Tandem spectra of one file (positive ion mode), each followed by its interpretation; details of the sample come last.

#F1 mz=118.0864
{"peakList": [[53.0389, 0.01], [55.0546, 0.06, "C4H7+ (loss of CH5NO2)"], [57.0339, 0.02], [57.0702, 0.05, "C4H9+ (loss of CH3NO2)"], [58.0655, 0.11, "C3H8N+ (loss of C2H4O2)"], [59.0495, 0.01], [59.0733, 0.05], [60.0447, 0.07, "C2H6NO+ (loss of C3H6O)"], [69.0336, 0.06, "C4H5O+ (loss of CH7NO)"], [71.0493, 0.04, "C4H7O+ (loss of CH5NO)"], [72.0446, 0.09, "C3H6NO+ (loss of C2H6O)"], [72.0809, 0.59, "C4H10N+ (loss of CH2O2)"], [73.0286, 0.04, "C3H5O2+ (loss of C2H7N)"], [73.0648, 0.01], [73.0843, 0.02], [74.0602, 0.01], [75.0441, 0.01], [76.0394, 0.04, "C2H6NO2+ (loss of C3H6)"], [76.0759, 0.02], [76.9331, 0.03], [79.0543, 0.01], [87.0441, 0.03, "C4H7O2+ (loss of CH5N)"], [90.0550, 0.01], [91.0543, 0.52], [94.9438, 0.02], [95.0158, 0.01], [95.0491, 0.03], [99.0441, 0.01], [100.0394, 0.02], [100.0758, 0.08, "C5H10NO+ (loss of H2O)"], [100.1121, 0.05], [101.0596, 0.01], [101.0795, 0.01], [113.9637, 0.01], [118.0863, 1.00, "C5H12NO2+ precursor"]]}
Identity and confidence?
Composition C5H12NO2+; not identified further. Observed at 0.5 min.

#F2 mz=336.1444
{"peakList": [[163.0993, 0.02, "C10H13NO+•"], [200.1071, 0.02, "C13H14NO+"], [216.1020, 0.01, "C13H14NO2+"], [217.1096, 0.01], [218.1176, 0.01, "C13H16NO2+"], [220.0965, 0.01, "C12H14NO3+"], [233.1050, 0.01], [244.0967, 0.01, "C14H14NO3+ (loss of C3H8O3)"], [262.1075, 0.12, "C14H16NO4+ (loss of C3H6O2)"], [263.1111, 0.01], [272.0828, 0.01], [274.1439, 0.01, "C16H20NO3+ (loss of CH2O3)"], [290.1382, 0.01, "C16H20NO4+ (loss of CH2O2)"], [308.1122, 0.04, "C15H18NO6+ (loss of C2H4)"], [318.1331, 0.04, "C17H20NO5+ (loss of H2O)"], [336.1442, 1.00, "C17H22NO6+ precursor"]]}
Which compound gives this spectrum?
Ion C17H22NO6+, likely [M+H]+ of C17H21NO6; structure open. Observed at 0.6 min.

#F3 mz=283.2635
{"peakList": [[55.0547, 0.20, "C4H7+"], [57.0702, 0.52, "C4H9+"], [67.0544, 0.11, "C5H7+"], [69.0700, 0.45, "C5H9+"], [71.0857, 0.41, "C5H11+"], [81.0701, 0.36, "C6H9+"], [83.0855, 0.45, "C6H11+"], [85.1015, 0.27, "C6H13+"], [89.0598, 1.00], [93.0701, 0.20, "C7H9+"], [95.0856, 0.49, "C7H11+"], [97.0650, 0.19, "C6H9O+"], [97.1012, 0.30, "C7H13+"], [99.0441, 0.13, "C5H7O2+"], [107.0855, 0.19, "C8H11+"], [109.1012, 0.30, "C8H13+"], [111.0806, 0.14, "C7H11O+"], [111.1168, 0.11, "C8H15+"], [121.1015, 0.29, "C9H13+"], [123.1171, 0.11, "C9H15+"], [133.0860, 0.45], [135.1170, 0.34, "C10H15+"], [139.1121, 0.16, "C9H15O+"], [149.1326, 0.24, "C11H17+"], [153.1278, 0.11, "C10H17O+"], [163.1484, 0.18], [167.1430, 0.12, "C11H19O+"], [177.1645, 0.11], [239.0897, 0.39], [239.1490, 0.54], [247.1688, 0.12], [247.2420, 0.36, "C18H31+ (loss of 2 H2O)"], [260.0875, 0.15], [265.1431, 0.14], [265.2525, 0.22, "C18H33O+ (loss of H2O)"], [283.2632, 0.23, "C18H35O2+ precursor"]]}
Which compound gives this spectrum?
Composition C18H35O2+; not identified further. Observed at 0.7 min.

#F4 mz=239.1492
{"peakList": [[57.0702, 0.02], [59.0495, 0.01], [69.0700, 0.02], [71.0857, 0.01], [81.0699, 0.03], [83.0856, 0.01], [85.0649, 0.01], [87.0442, 0.02], [89.0597, 1.00, "C4H9O2+"], [90.0632, 0.02], [93.0699, 0.01], [95.0493, 0.02], [95.0856, 0.04], [97.0649, 0.01], [99.0441, 0.01], [105.0335, 0.03], [107.0703, 0.04], [107.0855, 0.01], [109.0647, 0.01], [109.1011, 0.02], [119.0852, 0.01], [123.0803, 0.01], [133.0860, 0.41, "C6H13O3+"], [134.0895, 0.01], [151.0965, 0.04, "C6H15O4+ (loss of C4H8O2)"], [153.0910, 0.03], [163.0749, 0.02], [177.1123, 0.05, "C8H17O4+ (loss of C2H6O2)"], [179.1065, 0.01], [195.1230, 0.07, "C8H19O5+ (loss of C2H4O)"], [198.1127, 0.21], [199.1149, 0.01], [203.1064, 0.01], [221.0815, 0.02], [221.1172, 0.02], [239.1478, 0.12, "C10H23O6+ precursor"]]}
Best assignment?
Composition C10H23O6+; not identified further. Observed at 0.8 min.

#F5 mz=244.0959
{"peakList": [[57.0703, 0.04, "C4H9+"], [60.0447, 0.04, "C2H6NO+"], [67.0544, 0.03, "C5H7+"], [69.0700, 0.07, "C5H9+"], [74.0966, 0.03], [81.0701, 0.11, "C6H9+"], [83.0856, 0.04], [85.0649, 0.09, "C5H9O+"], [90.9768, 0.14], [95.0855, 0.15], [97.1012, 0.04], [99.0443, 0.04, "C5H7O2+"], [105.0335, 0.04, "C7H5O+"], [107.0860, 0.03, "C8H11+"], [109.0642, 0.06, "C7H9O+"], [109.1014, 0.08], [113.0596, 0.17, "C6H9O2+"], [123.0807, 0.13, "C8H11O+"], [123.1163, 0.03], [125.0965, 0.04], [133.1015, 0.03], [137.0967, 0.03], [161.1328, 0.04], [163.1493, 0.03], [167.1071, 0.04], [198.0917, 0.36, "C13H12NO+ (loss of CH2O2)"], [199.0954, 0.03], [202.9328, 0.03], [207.1015, 0.03], [207.1377, 0.04], [212.0704, 0.04, "C13H10NO2+ (loss of CH4O)"], [220.9928, 0.03], [225.9960, 0.03], [226.0866, 0.18, "C14H12NO2+ (loss of H2O)"], [226.1807, 0.10], [244.0971, 1.00, "C14H14NO3+ precursor"]]}
Which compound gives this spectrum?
Composition C14H14NO3+; not identified further. Observed at 0.9 min.

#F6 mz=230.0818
{"peakList": [[57.0702, 0.04], [67.0543, 0.05, "C5H7+"], [69.0699, 0.04], [71.0491, 0.02], [81.0698, 0.07], [83.0491, 0.02], [83.0854, 0.03], [84.9598, 0.02], [85.0648, 0.04], [93.0700, 0.02], [95.0855, 0.08], [97.0649, 0.02], [97.1014, 0.02], [99.0438, 0.02], [105.0700, 0.02], [107.0860, 0.03], [109.0647, 0.02], [109.1015, 0.09], [111.0802, 0.02], [119.0857, 0.02], [127.0760, 0.02], [128.9508, 0.02], [147.1176, 0.02], [157.9923, 0.02], [164.9829, 0.02], [165.0914, 0.02], [165.1279, 0.02], [169.0860, 0.02], [173.1174, 0.02], [186.0543, 0.03], [207.9671, 0.01], [212.0708, 1.00, "C13H10NO2+ (loss of H2O)"], [212.1637, 0.02], [213.0744, 0.06], [213.1127, 0.02], [230.0813, 0.79, "C13H12NO3+ precursor"]]}
Identity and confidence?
Ion C13H12NO3+, likely [M+H]+ of C13H11NO3; structure open. Observed at 1.0 min.

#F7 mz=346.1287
{"peakList": [[95.0492, 0.02], [228.1015, 0.02], [246.1119, 0.03], [256.0967, 0.13, "C15H14NO3+ (loss of C3H6O3)"], [257.1013, 0.02], [274.1077, 0.18, "C15H16NO4+ (loss of C3H4O2)"], [274.1437, 0.19, "C16H20NO3+ (loss of C2O3)"], [275.1110, 0.02], [275.1472, 0.02], [302.1386, 1.00, "C17H20NO4+ (loss of CO2)"], [303.1417, 0.14], [346.1285, 0.22, "C18H20NO6+ precursor"]]}
What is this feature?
Composition C18H20NO6+; not identified further. Observed at 1.1 min.

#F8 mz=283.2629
{"peakList": [[55.0546, 0.15, "C4H7+"], [57.0702, 0.58, "C4H9+"], [67.0544, 0.19, "C5H7+"], [69.0700, 0.47, "C5H9+"], [71.0856, 0.56, "C5H11+"], [81.0699, 0.46, "C6H9+"], [83.0856, 0.50, "C6H11+"], [85.1013, 0.32, "C6H13+"], [89.0597, 1.00], [93.0700, 0.25, "C7H9+"], [95.0493, 0.08, "C6H7O+"], [95.0857, 0.49, "C7H11+"], [97.0649, 0.19, "C6H9O+"], [97.1013, 0.40, "C7H13+"], [107.0857, 0.23, "C8H11+"], [109.1013, 0.32, "C8H13+"], [111.0804, 0.14, "C7H11O+"], [111.1167, 0.14, "C8H15+"], [121.1012, 0.43, "C9H13+"], [123.1170, 0.18, "C9H15+"], [125.0960, 0.17, "C8H13O+"], [133.0860, 0.58], [135.1169, 0.40, "C10H15+"], [137.1328, 0.15, "C10H17+"], [139.1121, 0.19, "C9H15O+"], [149.1324, 0.28, "C11H17+"], [153.1275, 0.15, "C10H17O+"], [163.1481, 0.21], [220.0967, 0.08], [239.1495, 0.34], [247.2419, 0.36, "C18H31+ (loss of 2 H2O)"], [260.0882, 0.22], [265.1429, 0.19], [265.1807, 0.16], [265.2525, 0.22, "C18H33O+ (loss of H2O)"], [283.2624, 0.17, "C18H35O2+ precursor"]]}
Identity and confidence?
Composition C18H35O2+; not identified further. Observed at 1.3 min.

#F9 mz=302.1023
{"peakList": [[102.0913, 0.01], [198.0913, 0.22, "C13H12NO+"], [199.0939, 0.02], [240.1019, 0.48, "C15H14NO2+ (loss of CH2O3)"], [241.1056, 0.04], [258.1125, 1.00, "C15H16NO3+ (loss of CO2)"], [259.1159, 0.08], [284.0914, 0.03], [302.1023, 0.23, "C16H16NO5+ precursor"]]}
What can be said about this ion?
Ion formula probably C16H16NO5+. This ion alone may not settle the call. Observed at 1.3 min.

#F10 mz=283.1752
{"peakList": [[55.0545, 0.05], [57.0702, 0.11], [67.0543, 0.05], [69.0700, 0.08], [71.0857, 0.10], [81.0699, 0.08], [83.0856, 0.10], [85.0648, 0.03], [85.1012, 0.04], [87.0440, 0.03, "C4H7O2+"], [89.0597, 1.00, "C4H9O2+"], [93.0699, 0.04], [95.0855, 0.08], [97.0648, 0.03], [97.1013, 0.07], [107.0703, 0.04], [107.0854, 0.04], [109.1015, 0.05], [111.0806, 0.03], [111.1169, 0.03], [121.1016, 0.06], [123.1167, 0.03], [125.0962, 0.04], [133.0860, 0.46, "C6H13O3+"], [135.1171, 0.06], [139.1117, 0.03], [149.1326, 0.05], [163.1482, 0.03], [177.1124, 0.11, "C8H17O4+"], [195.1233, 0.03, "C8H19O5+ (loss of C4H8O2)"], [239.1487, 0.06, "C10H23O6+ (loss of C2H4O)"], [247.2427, 0.07], [260.0873, 0.03], [265.1436, 0.03], [265.2520, 0.03], [283.1771, 0.10, "C12H27O7+ precursor"]]}
Annotation?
Level 3: C12H26O7 | [M+H]+ | Hexaethylene glycol or isomer | OCCOCCOCCOCCOCCOCCO. Observed at 1.6 min.

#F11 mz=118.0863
{"peakList": [[53.0390, 0.01], [55.0182, 0.01], [55.0546, 0.05, "C4H7+ (loss of CH5NO2)"], [56.9652, 0.01], [57.0338, 0.02, "C3H5O+ (loss of C2H7NO)"], [57.0702, 0.04, "C4H9+ (loss of CH3NO2)"], [58.0291, 0.01], [58.0654, 0.10, "C3H8N+ (loss of C2H4O2)"], [59.0732, 0.06], [60.0447, 0.05, "C2H6NO+ (loss of C3H6O)"], [69.0336, 0.06, "C4H5O+ (loss of CH7NO)"], [70.0371, 0.01], [71.0493, 0.02, "C4H7O+ (loss of CH5NO)"], [72.0444, 0.08, "C3H6NO+ (loss of C2H6O)"], [72.0809, 0.54, "C4H10N+ (loss of CH2O2)"], [73.0284, 0.03, "C3H5O2+ (loss of C2H7N)"], [73.0645, 0.01], [73.0840, 0.02], [76.0393, 0.03, "C2H6NO2+ (loss of C3H6)"], [76.0757, 0.01], [76.9331, 0.02], [79.0541, 0.01], [87.0442, 0.03, "C4H7O2+ (loss of CH5N)"], [91.0543, 0.54], [94.9437, 0.01], [95.0490, 0.03], [99.0438, 0.01], [100.0393, 0.03], [100.0757, 0.06, "C5H10NO+ (loss of H2O)"], [100.1120, 0.04], [101.0235, 0.01], [101.0598, 0.01], [113.9639, 0.01], [118.0863, 1.00, "C5H12NO2+ precursor"]]}
Which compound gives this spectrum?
Composition C5H12NO2+; not identified further. Observed at 1.6 min.

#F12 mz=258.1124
{"peakList": [[57.0702, 0.02, "C4H9+"], [67.0545, 0.01], [69.0699, 0.01], [71.0493, 0.01], [81.0698, 0.02, "C6H9+"], [83.0496, 0.01], [83.0855, 0.01], [84.9600, 0.01], [95.0489, 0.01], [95.0855, 0.04, "C7H11+"], [97.1011, 0.01], [99.0439, 0.01], [107.0862, 0.01], [109.0645, 0.01], [109.1012, 0.03], [111.0803, 0.01], [121.1011, 0.01], [123.1172, 0.01], [133.1011, 0.01], [171.0632, 0.01], [198.0917, 0.12, "C13H12NO+ (loss of C2H4O2)"], [199.0955, 0.01], [201.0903, 0.01], [203.0711, 0.01], [203.1788, 0.01], [206.9352, 0.01], [217.9594, 0.02], [221.1152, 0.01], [231.0654, 0.03], [234.9312, 0.03], [234.9522, 0.03], [235.9683, 0.01], [240.1019, 0.31, "C15H14NO2+ (loss of H2O)"], [241.1053, 0.03], [252.9420, 0.01], [258.1125, 1.00, "C15H16NO3+ precursor"]]}
Identity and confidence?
Ion C15H16NO3+, likely [M+H]+ of C15H15NO3; structure open. Observed at 1.7 min.

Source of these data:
Acquired on: Q Exactive
Extract: ethyl acetate
Method: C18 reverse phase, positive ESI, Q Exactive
Run type: standard
Data set: Chemical and Genetic Fungal Diversity
